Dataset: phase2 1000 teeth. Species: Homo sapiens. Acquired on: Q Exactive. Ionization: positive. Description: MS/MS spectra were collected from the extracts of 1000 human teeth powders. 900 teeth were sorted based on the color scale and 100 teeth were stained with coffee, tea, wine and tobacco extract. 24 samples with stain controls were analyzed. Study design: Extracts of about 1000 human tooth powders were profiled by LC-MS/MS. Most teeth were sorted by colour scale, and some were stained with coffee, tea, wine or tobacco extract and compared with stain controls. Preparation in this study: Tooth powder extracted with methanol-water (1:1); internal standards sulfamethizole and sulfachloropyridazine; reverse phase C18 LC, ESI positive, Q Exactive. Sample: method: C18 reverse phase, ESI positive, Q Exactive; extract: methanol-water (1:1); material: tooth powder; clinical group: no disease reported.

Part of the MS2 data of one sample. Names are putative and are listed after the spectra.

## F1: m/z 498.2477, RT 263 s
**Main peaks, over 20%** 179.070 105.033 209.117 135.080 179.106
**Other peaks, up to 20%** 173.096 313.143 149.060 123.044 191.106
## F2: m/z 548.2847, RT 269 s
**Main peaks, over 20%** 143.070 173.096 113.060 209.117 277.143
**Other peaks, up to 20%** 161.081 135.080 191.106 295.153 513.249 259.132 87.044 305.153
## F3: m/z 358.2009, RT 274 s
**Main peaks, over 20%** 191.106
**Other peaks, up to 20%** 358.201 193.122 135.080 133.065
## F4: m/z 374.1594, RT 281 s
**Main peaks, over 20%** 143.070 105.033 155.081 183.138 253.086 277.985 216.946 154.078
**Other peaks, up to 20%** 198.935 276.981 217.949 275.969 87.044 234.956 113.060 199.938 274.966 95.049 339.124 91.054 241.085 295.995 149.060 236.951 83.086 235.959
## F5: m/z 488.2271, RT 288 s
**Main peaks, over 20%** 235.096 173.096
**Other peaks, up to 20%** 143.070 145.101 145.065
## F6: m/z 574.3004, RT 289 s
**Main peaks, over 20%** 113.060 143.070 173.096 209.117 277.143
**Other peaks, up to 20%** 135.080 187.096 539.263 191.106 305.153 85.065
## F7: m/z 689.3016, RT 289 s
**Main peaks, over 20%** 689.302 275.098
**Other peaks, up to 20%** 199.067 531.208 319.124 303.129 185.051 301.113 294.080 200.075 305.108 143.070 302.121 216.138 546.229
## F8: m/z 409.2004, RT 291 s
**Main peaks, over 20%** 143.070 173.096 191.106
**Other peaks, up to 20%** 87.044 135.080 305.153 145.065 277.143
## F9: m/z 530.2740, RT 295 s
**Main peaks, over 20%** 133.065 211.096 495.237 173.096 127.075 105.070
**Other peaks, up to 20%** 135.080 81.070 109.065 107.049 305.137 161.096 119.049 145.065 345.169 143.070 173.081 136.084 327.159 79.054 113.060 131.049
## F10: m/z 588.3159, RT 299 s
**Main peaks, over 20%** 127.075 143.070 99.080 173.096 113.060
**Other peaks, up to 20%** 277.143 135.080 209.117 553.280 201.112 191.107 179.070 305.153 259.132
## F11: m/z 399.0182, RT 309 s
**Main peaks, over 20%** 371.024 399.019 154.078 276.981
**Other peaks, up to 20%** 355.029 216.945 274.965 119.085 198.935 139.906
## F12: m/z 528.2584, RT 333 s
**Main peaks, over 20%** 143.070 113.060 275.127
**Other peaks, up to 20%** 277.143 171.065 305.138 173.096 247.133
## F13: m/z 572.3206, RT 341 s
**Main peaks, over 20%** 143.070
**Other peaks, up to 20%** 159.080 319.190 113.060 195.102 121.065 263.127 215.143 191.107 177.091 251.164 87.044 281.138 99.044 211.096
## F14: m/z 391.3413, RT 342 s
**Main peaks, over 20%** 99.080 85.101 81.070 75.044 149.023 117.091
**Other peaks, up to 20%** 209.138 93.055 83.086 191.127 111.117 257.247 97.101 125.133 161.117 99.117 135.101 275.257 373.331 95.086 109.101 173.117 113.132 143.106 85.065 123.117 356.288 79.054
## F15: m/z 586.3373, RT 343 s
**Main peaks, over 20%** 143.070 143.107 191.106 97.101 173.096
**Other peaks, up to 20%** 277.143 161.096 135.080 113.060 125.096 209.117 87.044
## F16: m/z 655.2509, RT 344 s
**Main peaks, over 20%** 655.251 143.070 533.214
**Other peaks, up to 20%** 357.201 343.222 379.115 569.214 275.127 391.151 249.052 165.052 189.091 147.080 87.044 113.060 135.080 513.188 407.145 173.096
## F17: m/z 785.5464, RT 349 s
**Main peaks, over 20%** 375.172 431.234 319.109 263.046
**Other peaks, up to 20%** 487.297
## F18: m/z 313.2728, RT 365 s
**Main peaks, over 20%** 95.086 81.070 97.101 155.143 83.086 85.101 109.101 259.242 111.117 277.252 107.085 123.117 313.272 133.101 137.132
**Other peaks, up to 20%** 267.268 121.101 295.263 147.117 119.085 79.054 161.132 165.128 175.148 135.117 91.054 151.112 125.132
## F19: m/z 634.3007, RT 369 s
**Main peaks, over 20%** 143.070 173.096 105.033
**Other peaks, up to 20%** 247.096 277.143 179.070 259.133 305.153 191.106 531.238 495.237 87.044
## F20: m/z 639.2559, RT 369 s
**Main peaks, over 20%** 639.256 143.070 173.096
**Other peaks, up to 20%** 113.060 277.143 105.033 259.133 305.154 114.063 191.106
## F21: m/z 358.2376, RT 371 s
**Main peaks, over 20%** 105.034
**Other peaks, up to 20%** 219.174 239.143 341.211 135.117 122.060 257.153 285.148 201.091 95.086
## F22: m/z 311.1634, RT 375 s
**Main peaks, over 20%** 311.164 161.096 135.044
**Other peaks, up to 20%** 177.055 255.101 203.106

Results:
F1 (498.2477): Likely formula C28H32O7 ([M+NH4]+, ion C28H36NO7+). Likely class: Benzene and substituted derivatives. (p = 0.98).
Structure candidates for C28H32O7 [M+NH4]+, most likely first: CC(C)(c1ccc(OCC(O)CO)cc1)c1ccc(OCC(O)COC(=O)c2ccccc2)cc1 (in silico), p=22% | not listed, p=78%
Peak formulas, by exact mass: m/z 105.033 C7H5O+ | m/z 123.044 C7H7O2+ | m/z 135.080 C9H11O+ | m/z 149.060 C9H9O2+ | m/z 173.096 C12H13O+ | m/z 179.070 C10H11O3+ | m/z 179.106 C11H15O2+ | m/z 191.106 C12H15O2+ | m/z 209.117 C12H17O3+ | m/z 313.143 C19H21O4+
F2 (548.2847): Level 3: related to the [M+NH4]+ ion of {(Propane-2,2-diyl)bis[(4,1-phenylene)oxy]-2-hydroxypropane-3,1-diyl} bis(2-methylprop-2-enoate), C=C(C)C(=O)OCC(O)COc1ccc(C(C)(C)c2ccc(OCC(O)COC(=O)C(=C)C)cc2)cc1, with +H2O (+18.0106 Da). Ion formula C29H42NO9+. The scaffold is a hypothesis.
Peak formulas, by exact mass: m/z 87.044 C4H7O2+ | m/z 135.080 C9H11O+ | m/z 143.070 C7H11O3+ | m/z 161.081 C7H13O4+ | m/z 173.096 C12H13O+ | m/z 191.106 C12H15O2+ | m/z 209.117 C12H17O3+ | m/z 259.132 C16H19O3+ | m/z 277.143 C16H21O4+ | m/z 295.153 C16H23O5+ | m/z 513.249 C29H37O8+ loss of H2O + NH3
F3 (358.2009): Ion formula C21H28NO4+; adduct and structure open. (p = 1.00).
Peak formulas, by exact mass: m/z 135.080 C9H11O+ | m/z 191.106 C12H15O2+ | m/z 193.122 C12H17O2+ | m/z 358.201 C21H28NO4+ (precursor)
F4 (374.1594): Ion formula C20H24NO6+; adduct and structure open.
Peak formulas, by exact mass: m/z 87.044 C4H7O2+ | m/z 91.054 C7H7+ | m/z 95.049 C6H7O+ | m/z 105.033 C7H5O+ | m/z 113.060 C6H9O2+ | m/z 143.070 C7H11O3+ | m/z 154.078 C12H10+• | m/z 183.138 C11H19O2+ | m/z 241.085 C15H13O3+ | m/z 253.086 C16H13O3+ | m/z 339.124 C20H19O5+ loss of H2O + NH3
F5 (488.2271): Likely formula C26H30O8 ([M+NH4]+, ion C26H34NO8+).
Structure candidates for C26H30O8 [M+NH4]+, most likely first: C=C(C)C(=O)OCC(O)COc1ccc(C(C)(C)c2ccc(OCC3COC(=O)O3)cc2)cc1 (in silico), p=22% | not listed, p=78%
Peak formulas, by exact mass: m/z 143.070 C7H11O3+ | m/z 173.096 C12H13O+ | m/z 235.096 C13H15O4+
F6 (574.3004): Likely formula C31H40O9 ([M+NH4]+, ion C31H44NO9+). (p = 1.00).
Structure candidates for C31H40O9 [M+NH4]+, most likely first: C=C(C)C(=O)OCC(O)COc1ccc(C(C)(C)c2ccc(OCC(O)COC(=O)CCCC(C)=O)cc2)cc1 (in silico), p=8% | C=C(C)C(=O)OCC(O)COc1ccc(C(C)(C)c2ccc(OCC(O)COC(=O)CCCCC=O)cc2)cc1, p=6% | not listed, p=86%
Peak formulas, by exact mass: m/z 113.060 C6H9O2+ | m/z 135.080 C9H11O+ | m/z 143.070 C7H11O3+ | m/z 173.096 C12H13O+ | m/z 187.096 C9H15O4+ | m/z 209.117 C12H17O3+ | m/z 277.143 C16H21O4+ | m/z 539.263 C31H39O8+ loss of H2O + NH3
F7 (689.3016): Unassigned.
F8 (409.2004): Tentative composition C25H29O5+. (p = 0.80).
Structure candidates for C25H30O6 [M+H-H2O]+, most likely first: C=C(C)C(=O)OCC(O)COc1ccc(C(C)(C)c2ccc(OCC3CO3)cc2)cc1, p=10% | not listed, p=90%
Peak formulas, by exact mass: m/z 87.044 C4H7O2+ | m/z 135.080 C9H11O+ | m/z 143.070 C7H11O3+ | m/z 145.065 C10H9O+ | m/z 173.096 C12H13O+ | m/z 191.106 C12H15O2+ | m/z 305.153 C21H21O2+
F9 (530.2740): Likely formula C29H36O8 ([M+NH4]+, ion C29H40NO8+). (p = 0.99).
Peak formulas, by exact mass: m/z 81.070 C6H9+ | m/z 105.070 C8H9+ | m/z 107.049 C7H7O+ | m/z 109.065 C7H9O+ | m/z 119.049 C8H7O+ | m/z 127.075 C7H11O2+ | m/z 133.065 C9H9O+ | m/z 135.080 C9H11O+ | m/z 143.070 C7H11O3+ | m/z 145.065 C10H9O+ | m/z 161.096 C11H13O+ | m/z 173.081 C8H13O4+ | m/z 173.096 C12H13O+ | m/z 211.096 C11H15O4+ | m/z 305.137 C17H21O5+ | m/z 345.169 C20H25O5+ | m/z 495.237 C29H35O7+ loss of H2O + NH3
F10 (588.3159): Likely formula C32H42O9 ([M+NH4]+, ion C32H46NO9+). Likely class: Benzene and substituted derivatives. (p = 0.99).
Peak formulas, by exact mass: m/z 99.080 C6H11O+ | m/z 113.060 C6H9O2+ | m/z 127.075 C7H11O2+ | m/z 135.080 C9H11O+ | m/z 143.070 C7H11O3+ | m/z 173.096 C12H13O+ | m/z 191.107 C12H15O2+ | m/z 201.112 C10H17O4+ | m/z 209.117 C12H17O3+ | m/z 277.143 C16H21O4+ | m/z 553.280 C32H41O8+ loss of H2O + NH3
F11 (399.0182): The ion is best explained as C15H11O13+.
Peak formulas, by exact mass: m/z 216.945 C2HO12+ | m/z 276.981 C8H5O11+ | m/z 355.029 C14H11O11+ loss of CO2 | m/z 371.024 C14H11O12+ loss of CO | m/z 399.019 C15H11O13+ (precursor)
F12 (528.2584): Likely formula C29H34O8 ([M+NH4]+, ion C29H38NO8+).
Structure candidates for C29H34O8 [M+NH4]+, most likely first: C=C(C)C(=O)OCC(=O)COc1ccc(C(C)(C)c2ccc(OCC(O)COC(=O)C(=C)C)cc2)cc1 (in silico), p=17% | not listed, p=83%
Peak formulas, by exact mass: m/z 113.060 C6H9O2+ | m/z 143.070 C7H11O3+ | m/z 171.065 C8H11O4+ | m/z 173.096 C12H13O+ | m/z 247.133 C15H19O3+ | m/z 275.127 C16H19O4+ | m/z 277.143 C16H21O4+ | m/z 305.138 C17H21O5+
F13 (572.3206): Likely formula C32H42O8 ([M+NH4]+, ion C32H46NO8+).
Peak formulas, by exact mass: m/z 113.060 C6H9O2+ | m/z 121.065 C8H9O+ | m/z 143.070 C7H11O3+ | m/z 159.080 C11H11O+ | m/z 191.107 C12H15O2+ | m/z 195.102 C11H15O3+ | m/z 215.143 C15H19O+ | m/z 263.127 C15H19O4+ | m/z 319.190 C19H27O4+
F14 (391.3413): Tentative composition C22H47O5+. (p = 0.79).
Structure candidates for C22H46O5 [M+H]+, most likely first: CCCCCCCCC(O)(CO)COCC(O)(CO)CCCCCCCC, p=15% | 7-(triethoxymethyl)pentadecane-1,2-diol, CCCCCCCCC(CCCCC(O)CO)C(OCC)(OCC)OCC, p=15% | CCCCCCC(C)C(O)(CO)COCC(O)(CO)C(C)CCCCCC, p=9% | CCCCC(CC)C(CC(O)CO)OC(CC(O)CO)C(CC)CCCC, p=5% | CCCCCCCC(C)(OC(C)(CCCCCCC)C(O)CO)C(O)CO, p=4% | not listed, p=52%
Peak formulas, by exact mass: m/z 75.044 C3H7O2+ | m/z 81.070 C6H9+ | m/z 83.086 C6H11+ | m/z 85.065 C5H9O+ | m/z 85.101 C6H13+ | m/z 93.055 C3H9O3+ | m/z 95.086 C7H11+ | m/z 97.101 C7H13+ | m/z 99.080 C6H11O+ | m/z 99.117 C7H15+ | m/z 109.101 C8H13+ | m/z 111.117 C8H15+ | m/z 113.132 C8H17+ | m/z 117.091 C6H13O2+ | m/z 123.117 C9H15+ | m/z 125.133 C9H17+ | m/z 135.101 C6H15O3+ | m/z 143.106 C8H15O2+ | m/z 161.117 C8H17O3+ | m/z 173.117 C9H17O3+ | m/z 191.127 C9H19O4+ | m/z 209.138 C9H21O5+ | m/z 257.247 C16H33O2+ | m/z 275.257 C16H35O3+ | m/z 373.331 C22H45O4+ loss of H2O
F15 (586.3373): Likely formula C33H44O8 ([M+NH4]+, ion C33H48NO8+). (p = 0.98).
Peak formulas, by exact mass: m/z 97.101 C7H13+ | m/z 113.060 C6H9O2+ | m/z 125.096 C8H13O+ | m/z 135.080 C9H11O+ | m/z 143.070 C7H11O3+ | m/z 143.107 C8H15O2+ | m/z 161.096 C11H13O+ | m/z 173.096 C12H13O+ | m/z 191.106 C12H15O2+ | m/z 209.117 C12H17O3+ | m/z 277.143 C16H21O4+
F16 (655.2509): Likely formula C36H40O10 ([M+Na]+, ion C36H40NaO10+). (p = 0.92).
Peak formulas, by exact mass: m/z 87.044 C4H7O2+ | m/z 113.060 C6H9O2+ | m/z 135.080 C9H11O+ | m/z 143.070 C7H11O3+ | m/z 147.080 C10H11O+ | m/z 165.052 C7H10NaO3+ | m/z 189.091 C12H13O2+ | m/z 249.052 C14H10NaO3+ | m/z 275.127 C16H19O4+ | m/z 379.115 C20H20NaO6+ | m/z 391.151 C22H24NaO5+ | m/z 655.251 C36H40NaO10+ (precursor)
F17 (785.5464): Unknown.
F18 (313.2728): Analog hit: FA 18:1;O2 | [M+H-H2O]+ | delta +16.0313 | +CH4. That gives C19H37O3+. The scaffold is a hypothesis.
Peak formulas, by exact mass: m/z 79.054 C6H7+ | m/z 81.070 C6H9+ | m/z 83.086 C6H11+ | m/z 85.101 C6H13+ | m/z 91.054 C7H7+ | m/z 95.086 C7H11+ | m/z 97.101 C7H13+ | m/z 107.085 C8H11+ | m/z 109.101 C8H13+ | m/z 111.117 C8H15+ | m/z 119.085 C9H11+ | m/z 121.101 C9H13+ | m/z 123.117 C9H15+ | m/z 125.132 C9H17+ | m/z 133.101 C10H13+ | m/z 135.117 C10H15+ | m/z 137.132 C10H17+ | m/z 147.117 C11H15+ | m/z 151.112 C10H15O+ | m/z 155.143 C10H19O+ | m/z 161.132 C12H17+ | m/z 277.252 C19H33O+ loss of 2 H2O | m/z 295.263 C19H35O2+ loss of H2O | m/z 313.272 C19H37O3+ (precursor)
F19 (634.3007): Likely formula C36H40O9 ([M+NH4]+, ion C36H44NO9+).
Peak formulas, by exact mass: m/z 105.033 C7H5O+ | m/z 143.070 C7H11O3+ | m/z 173.096 C12H13O+ | m/z 179.070 C10H11O3+ | m/z 191.106 C12H15O2+ | m/z 247.096 C14H15O4+ | m/z 259.133 C16H19O3+ | m/z 277.143 C16H21O4+ | m/z 305.153 C21H21O2+
F20 (639.2559): Likely formula C36H40O9 ([M+Na]+, ion C36H40NaO9+). This ion alone may not settle the call.
Peak formulas, by exact mass: m/z 113.060 C6H9O2+ | m/z 143.070 C7H11O3+ | m/z 173.096 C12H13O+ | m/z 277.143 C16H21O4+ | m/z 639.256 C36H40NaO9+ (precursor)
F21 (358.2376): Ion formula C22H32NO3+; adduct and structure open.
Peak formulas, by exact mass: m/z 105.034 C7H5O+ | m/z 135.117 C10H15+ | m/z 219.174 C15H23O+ | m/z 239.143 C17H19O+ | m/z 257.153 C17H21O2+ | m/z 341.211 C22H29O3+ loss of NH3
F22 (311.1634): Neutral formula C20H22O3 ([M+H]+); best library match Avobenzone, SMILES COc1ccc(C(=O)CC(=O)c2ccc(C(C)(C)C)cc2)cc1.
Peak formulas, by exact mass: m/z 135.044 C8H7O2+ methylenedioxybenzyl or methoxybenzoyl | m/z 161.096 C11H13O+ (*C(=O)c1ccc(C(C)(C)C)cc1) | m/z 177.055 C10H9O3+ (*C(=O)CC(=O)c1ccc(OC)cc1) | m/z 203.106 C13H15O2+ (*C(=O)CC(=O)c1ccc(C(C)(C)C)cc1) | m/z 255.101 C16H15O3+ (*c1ccc(C(=O)CC(=O)c2ccc(OC)cc2)cc1) | m/z 311.164 C20H23O3+ (precursor)
